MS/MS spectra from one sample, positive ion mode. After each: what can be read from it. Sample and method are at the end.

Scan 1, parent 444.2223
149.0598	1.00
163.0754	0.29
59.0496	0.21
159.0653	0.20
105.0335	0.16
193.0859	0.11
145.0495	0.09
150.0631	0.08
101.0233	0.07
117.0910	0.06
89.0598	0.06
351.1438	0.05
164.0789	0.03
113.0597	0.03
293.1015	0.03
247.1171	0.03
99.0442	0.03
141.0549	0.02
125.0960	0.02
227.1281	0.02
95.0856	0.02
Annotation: Ion C21H34NO9+, likely [M+NH4]+ of C21H30O9; structure open. RT = 3.2 min.
Annotated peaks: 59.0496: C3H7O+; 89.0598: C4H9O2+; 101.0233: C4H5O3+; 105.0335: C7H5O+; 117.0910: C6H13O2+; 145.0495: C6H9O4+; 149.0598: C9H9O2+; 159.0653: C7H11O4+; 163.0754: C10H11O2+; 193.0859: C11H13O3+; 351.1438: C18H23O7+ loss of C3H11NO2

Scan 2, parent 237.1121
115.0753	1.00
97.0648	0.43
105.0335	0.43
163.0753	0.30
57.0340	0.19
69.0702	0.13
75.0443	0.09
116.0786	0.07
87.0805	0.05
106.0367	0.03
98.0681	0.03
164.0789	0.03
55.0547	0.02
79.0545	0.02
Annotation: Ion C13H17O4+, likely [M+H]+ of C13H16O4; structure open. Likely class: Benzene and substituted derivatives. RT = 3.2 min.
Annotated peaks: 57.0340: C3H5O+ loss of C10H12O3; 69.0702: C5H9+ loss of C8H8O4; 75.0443: C3H7O2+ loss of C10H10O2; 87.0805: C5H11O+ loss of C8H6O3; 97.0648: C6H9O+ loss of C7H8O3; 105.0335: C7H5O+ loss of C6H12O3; 115.0753: C6H11O2+ loss of C7H6O2; 163.0753: C10H11O2+ loss of C3H6O2

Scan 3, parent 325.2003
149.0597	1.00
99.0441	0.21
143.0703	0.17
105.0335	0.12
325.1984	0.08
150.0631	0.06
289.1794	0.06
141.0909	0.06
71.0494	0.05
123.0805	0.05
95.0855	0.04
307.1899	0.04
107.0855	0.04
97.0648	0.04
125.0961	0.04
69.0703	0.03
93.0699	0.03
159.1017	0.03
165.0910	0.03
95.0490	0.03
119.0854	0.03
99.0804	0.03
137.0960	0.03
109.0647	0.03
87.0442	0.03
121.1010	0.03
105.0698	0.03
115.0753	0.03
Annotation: Ion formula C18H29O5+; adduct and structure open. Likely class: Benzene and substituted derivatives. RT = 3.1 min.
Annotated peaks: 71.0494: C4H7O+; 95.0855: C7H11+; 99.0441: C5H7O2+; 105.0335: C7H5O+; 123.0805: C8H11O+; 141.0909: C8H13O2+ loss of C10H16O3; 143.0703: C7H11O3+ loss of C11H18O2; 149.0597: C9H9O2+ loss of C9H20O3; 289.1794: C18H25O3+ loss of 2 H2O; 307.1899: C18H27O4+ loss of H2O; 325.1984: precursor

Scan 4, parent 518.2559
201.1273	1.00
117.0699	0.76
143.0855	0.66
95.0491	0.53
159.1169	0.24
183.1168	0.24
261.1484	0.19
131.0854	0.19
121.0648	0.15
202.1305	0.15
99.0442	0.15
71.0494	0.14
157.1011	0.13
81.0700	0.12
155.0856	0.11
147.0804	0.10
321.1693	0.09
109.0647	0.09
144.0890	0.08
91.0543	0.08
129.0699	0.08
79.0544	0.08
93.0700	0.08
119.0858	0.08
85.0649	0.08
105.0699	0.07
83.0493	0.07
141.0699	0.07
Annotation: Ion C24H40NO11+, likely [M+NH4]+ of C24H36O11; structure open. RT = 3.2 min.
Annotated peaks: 71.0494: C4H7O+; 79.0544: C6H7+; 81.0700: C6H9+; 83.0493: C5H7O+; 85.0649: C5H9O+; 91.0543: C7H7+; 93.0700: C7H9+; 95.0491: C6H7O+; 99.0442: C5H7O2+; 105.0699: C8H9+; 109.0647: C7H9O+; 117.0699: C9H9+; 119.0858: C9H11+; 121.0648: C8H9O+; 129.0699: C10H9+; 131.0854: C10H11+; 141.0699: C11H9+; 143.0855: C11H11+; 147.0804: C10H11O+; 155.0856: C12H11+; 157.1011: C12H13+; 159.1169: C12H15+; 183.1168: C14H15+; 201.1273: C14H17O+; 261.1484: C16H21O3+; 321.1693: C18H25O5+ loss of C6H15NO6

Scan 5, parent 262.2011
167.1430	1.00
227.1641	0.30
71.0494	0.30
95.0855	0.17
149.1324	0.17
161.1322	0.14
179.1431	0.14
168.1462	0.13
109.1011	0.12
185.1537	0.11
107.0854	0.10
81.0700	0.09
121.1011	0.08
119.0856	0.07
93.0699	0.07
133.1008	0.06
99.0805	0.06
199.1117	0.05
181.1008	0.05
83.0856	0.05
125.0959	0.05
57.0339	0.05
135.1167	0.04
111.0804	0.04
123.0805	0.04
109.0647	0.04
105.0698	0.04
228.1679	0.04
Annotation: Ion C13H28NO4+, likely [M+NH4]+ of C13H24O4; structure open. RT = 3.1 min.
Annotated peaks: 57.0339: C3H5O+; 71.0494: C4H7O+ loss of C9H21NO3; 81.0700: C6H9+ loss of C7H19NO4; 83.0856: C6H11+ loss of C7H17NO4; 93.0699: C7H9+ loss of C6H19NO4; 95.0855: C7H11+ loss of C6H17NO4; 99.0805: C6H11O+ loss of C7H17NO3; 105.0698: C8H9+ loss of C5H19NO4; 107.0854: C8H11+ loss of C5H17NO4; 109.0647: C7H9O+ loss of C6H19NO3; 109.1011: C8H13+ loss of C5H15NO4; 111.0804: C7H11O+ loss of C6H17NO3; 119.0856: C9H11+ loss of C4H17NO4; 121.1011: C9H13+ loss of C4H15NO4; 123.0805: C8H11O+ loss of C5H17NO3; 125.0959: C8H13O+ loss of C5H15NO3; 133.1008: C10H13+ loss of C3H15NO4; 135.1167: C10H15+ loss of C3H13NO4; 149.1324: C11H17+ loss of C2H11NO4; 161.1322: C12H17+ loss of CH11NO4; 167.1430: C11H19O+ loss of C2H9NO3; 179.1431: C12H19O+ loss of CH9NO3; 185.1537: C11H21O2+ loss of C2H7NO2; 227.1641: C13H23O3+ loss of H2O + NH3

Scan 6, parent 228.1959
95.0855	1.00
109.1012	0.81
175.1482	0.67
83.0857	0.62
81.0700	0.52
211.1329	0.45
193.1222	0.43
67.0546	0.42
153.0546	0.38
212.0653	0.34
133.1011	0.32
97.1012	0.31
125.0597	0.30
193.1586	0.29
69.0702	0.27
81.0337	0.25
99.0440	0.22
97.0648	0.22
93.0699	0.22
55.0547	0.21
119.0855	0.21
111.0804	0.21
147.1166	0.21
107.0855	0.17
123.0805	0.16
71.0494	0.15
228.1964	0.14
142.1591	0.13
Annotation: Ion formula C13H26NO2+; adduct and structure open. Likely class: Fatty Acyls. RT = 3.2 min.
Annotated peaks: 55.0547: C4H7+ loss of C9H19NO2; 67.0546: C5H7+ loss of C8H19NO2; 69.0702: C5H9+ loss of C8H17NO2; 71.0494: C4H7O+ loss of C9H19NO; 81.0337: C5H5O+ loss of C8H21NO; 81.0700: C6H9+ loss of C7H17NO2; 83.0857: C6H11+ loss of C7H15NO2; 93.0699: C7H9+ loss of C6H17NO2; 95.0855: C7H11+ loss of C6H15NO2; 97.0648: C6H9O+ loss of C7H17NO; 97.1012: C7H13+ loss of C6H13NO2; 99.0440: C5H7O2+ loss of C8H19N; 107.0855: C8H11+ loss of C5H15NO2; 109.1012: C8H13+ loss of C5H13NO2; 111.0804: C7H11O+ loss of C6H15NO; 119.0855: C9H11+ loss of C4H15NO2; 123.0805: C8H11O+ loss of C5H15NO; 125.0597: C7H9O2+ loss of C6H17N; 133.1011: C10H13+ loss of C3H13NO2; 142.1591: C9H20N+ loss of C4H6O2; 147.1166: C11H15+ loss of C2H11NO2; 175.1482: C13H19+ loss of 2 H2O + NH3; 193.1586: C13H21O+ loss of H2O + NH3; 228.1964: precursor

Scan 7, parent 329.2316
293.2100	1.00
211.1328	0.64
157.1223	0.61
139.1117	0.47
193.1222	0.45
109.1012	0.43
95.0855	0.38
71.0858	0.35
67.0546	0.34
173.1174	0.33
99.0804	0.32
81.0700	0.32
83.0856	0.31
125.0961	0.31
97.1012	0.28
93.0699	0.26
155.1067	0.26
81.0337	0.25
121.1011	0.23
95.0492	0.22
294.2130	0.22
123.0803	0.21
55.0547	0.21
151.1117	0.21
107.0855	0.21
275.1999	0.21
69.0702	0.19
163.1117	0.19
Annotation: Ion C18H33O5+, likely [M+H]+ of C18H32O5; structure open. RT = 3.2 min.
Annotated peaks: 55.0547: C4H7+; 67.0546: C5H7+; 69.0702: C5H9+; 71.0858: C5H11+; 81.0337: C5H5O+; 81.0700: C6H9+; 83.0856: C6H11+; 93.0699: C7H9+; 95.0492: C6H7O+; 95.0855: C7H11+; 97.1012: C7H13+; 99.0804: C6H11O+; 107.0855: C8H11+; 109.1012: C8H13+; 121.1011: C9H13+; 123.0803: C8H11O+; 125.0961: C8H13O+; 139.1117: C9H15O+ loss of C9H18O4; 151.1117: C10H15O+ loss of C8H18O4; 155.1067: C9H15O2+ loss of C9H18O3; 157.1223: C9H17O2+ loss of C9H16O3; 163.1117: C11H15O+ loss of C7H18O4; 173.1174: C9H17O3+ loss of C9H16O2; 211.1328: C12H19O3+ loss of C6H14O2; 275.1999: C18H27O2+ loss of 3 H2O; 293.2100: C18H29O3+ loss of 2 H2O

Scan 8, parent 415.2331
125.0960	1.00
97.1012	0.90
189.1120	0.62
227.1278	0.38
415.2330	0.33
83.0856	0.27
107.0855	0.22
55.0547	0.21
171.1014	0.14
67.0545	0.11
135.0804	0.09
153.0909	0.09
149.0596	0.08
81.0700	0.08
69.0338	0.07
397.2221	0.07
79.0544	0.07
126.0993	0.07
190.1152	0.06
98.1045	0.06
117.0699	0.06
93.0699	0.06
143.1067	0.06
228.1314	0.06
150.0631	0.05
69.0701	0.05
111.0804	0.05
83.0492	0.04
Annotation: Ion formula C21H35O8+; adduct and structure open. RT = 3.1 min.
Annotated peaks: 55.0547: C4H7+; 67.0545: C5H7+; 69.0338: C4H5O+; 69.0701: C5H9+; 79.0544: C6H7+; 81.0700: C6H9+; 83.0492: C5H7O+; 83.0856: C6H11+; 93.0699: C7H9+; 97.1012: C7H13+; 107.0855: C8H11+; 111.0804: C7H11O+; 117.0699: C9H9+; 125.0960: C8H13O+; 135.0804: C9H11O+; 143.1067: C8H15O2+; 149.0596: C9H9O2+; 153.0909: C9H13O2+; 171.1014: C9H15O3+; 189.1120: C9H17O4+; 227.1278: C12H19O4+ loss of C9H16O4; 397.2221: C21H33O7+ loss of H2O; 415.2330: precursor

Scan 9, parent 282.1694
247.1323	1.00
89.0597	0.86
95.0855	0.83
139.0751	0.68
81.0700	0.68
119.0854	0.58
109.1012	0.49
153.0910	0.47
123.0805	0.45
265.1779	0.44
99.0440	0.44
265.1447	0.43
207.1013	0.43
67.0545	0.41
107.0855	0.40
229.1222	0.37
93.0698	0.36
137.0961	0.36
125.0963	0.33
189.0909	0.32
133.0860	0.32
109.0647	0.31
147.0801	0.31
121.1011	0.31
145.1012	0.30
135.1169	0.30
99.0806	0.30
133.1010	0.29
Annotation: Ion C15H24NO4+, likely [M+NH4]+ of C15H20O4; structure open. RT = 3.1 min.
Annotated peaks: 67.0545: C5H7+; 81.0700: C6H9+; 93.0698: C7H9+ loss of C8H15NO4; 95.0855: C7H11+ loss of C8H13NO4; 99.0440: C5H7O2+ loss of C10H17NO2; 99.0806: C6H11O+ loss of C9H13NO3; 107.0855: C8H11+ loss of C7H13NO4; 109.0647: C7H9O+ loss of C8H15NO3; 109.1012: C8H13+ loss of C7H11NO4; 119.0854: C9H11+ loss of C6H13NO4; 121.1011: C9H13+ loss of C6H11NO4; 123.0805: C8H11O+ loss of C7H13NO3; 125.0963: C8H13O+ loss of C7H11NO3; 133.1010: C10H13+ loss of C5H11NO4; 135.1169: C10H15+ loss of C5H9NO4; 137.0961: C9H13O+ loss of C6H11NO3; 139.0751: C8H11O2+ loss of C7H13NO2; 145.1012: C11H13+ loss of C4H11NO4; 147.0801: C10H11O+ loss of C5H13NO3; 153.0910: C9H13O2+ loss of C6H11NO2; 189.0909: C12H13O2+ loss of C3H11NO2; 207.1013: C12H15O3+ loss of C3H9NO; 229.1222: C15H17O2+ loss of 2 H2O + NH3; 247.1323: C15H19O3+ loss of H2O + NH3; 265.1447: C15H21O4+ loss of NH3

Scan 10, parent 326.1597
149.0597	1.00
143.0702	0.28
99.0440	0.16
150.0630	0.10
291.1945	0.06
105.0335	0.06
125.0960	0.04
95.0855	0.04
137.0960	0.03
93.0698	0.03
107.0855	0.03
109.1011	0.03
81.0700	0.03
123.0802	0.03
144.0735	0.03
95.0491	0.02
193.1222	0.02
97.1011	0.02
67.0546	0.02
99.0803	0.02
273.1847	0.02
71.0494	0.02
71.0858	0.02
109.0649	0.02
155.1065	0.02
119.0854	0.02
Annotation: Ion C16H24NO6+, likely [M+NH4]+ of C16H20O6; structure open. Likely class: Benzene and substituted derivatives. RT = 3.1 min.
Structure candidates for C16H20O6 [M+NH4]+, most likely first: CC(=O)CCC(=O)OCCOCCOC(=O)c1ccccc1 (in silico) 0.20; not listed 0.80
Annotated peaks: 99.0440: C5H7O2+; 105.0335: C7H5O+; 143.0702: C7H11O3+ loss of C9H13NO3; 149.0597: C9H9O2+ loss of C7H15NO4

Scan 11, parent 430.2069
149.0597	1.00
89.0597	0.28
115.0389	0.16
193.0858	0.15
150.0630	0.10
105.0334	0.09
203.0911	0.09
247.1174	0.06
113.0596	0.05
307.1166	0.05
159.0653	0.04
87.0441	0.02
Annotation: Ion C20H32NO9+, likely [M+NH4]+ of C20H28O9; structure open. Likely class: Benzene and substituted derivatives. RT = 3.1 min.
Structure candidates for C20H28O9 [M+NH4]+, most likely first: O=C(CCCC(=O)OCCOCCOC(=O)c1ccccc1)OCCOCCO (in silico) 0.12; not listed 0.88
Annotated peaks: 89.0597: C4H9O2+; 105.0334: C7H5O+; 113.0596: C6H9O2+; 115.0389: C5H7O3+; 149.0597: C9H9O2+; 193.0858: C11H13O3+; 203.0911: C9H15O5+; 247.1174: C11H19O6+ loss of C9H13NO3

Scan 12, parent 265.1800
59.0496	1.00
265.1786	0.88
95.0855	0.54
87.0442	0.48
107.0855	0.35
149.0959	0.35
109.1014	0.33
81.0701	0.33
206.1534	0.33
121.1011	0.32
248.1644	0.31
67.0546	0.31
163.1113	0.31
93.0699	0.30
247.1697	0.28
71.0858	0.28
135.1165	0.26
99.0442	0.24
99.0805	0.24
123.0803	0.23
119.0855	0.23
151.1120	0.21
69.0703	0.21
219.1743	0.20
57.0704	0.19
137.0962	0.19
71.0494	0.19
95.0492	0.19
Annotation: Ion formula C16H25O3+; adduct and structure open. RT = 3.2 min.
Annotated peaks: 57.0704: C4H9+; 59.0496: C3H7O+; 67.0546: C5H7+ loss of C11H18O3; 69.0703: C5H9+ loss of C11H16O3; 71.0494: C4H7O+ loss of C12H18O2; 71.0858: C5H11+ loss of C11H14O3; 81.0701: C6H9+ loss of C10H16O3; 87.0442: C4H7O2+ loss of C12H18O; 93.0699: C7H9+ loss of C9H16O3; 95.0492: C6H7O+ loss of C10H18O2; 95.0855: C7H11+ loss of C9H14O3; 99.0442: C5H7O2+ loss of C11H18O; 99.0805: C6H11O+ loss of C10H14O2; 107.0855: C8H11+ loss of C8H14O3; 109.1014: C8H13+ loss of C8H12O3; 119.0855: C9H11+ loss of C7H14O3; 121.1011: C9H13+ loss of C7H12O3; 123.0803: C8H11O+ loss of C8H14O2; 135.1165: C10H15+ loss of C6H10O3; 137.0962: C9H13O+ loss of C7H12O2; 149.0959: C10H13O+ loss of C6H12O2; 151.1120: C10H15O+ loss of C6H10O2; 163.1113: C11H15O+ loss of C5H10O2; 219.1743: C15H23O+ loss of CH2O2; 247.1697: C16H23O2+ loss of H2O; 265.1786: precursor

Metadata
Sample origin: Homo sapiens
Instrument: Q Exactive
Run details: method: C18 reverse phase, positive ESI, Q Exactive; extract: ethanol-water (9:1); time: day 7; material: oral cavity swab
Keywords: SEED, untargeted metabolomics, fecal
Accession: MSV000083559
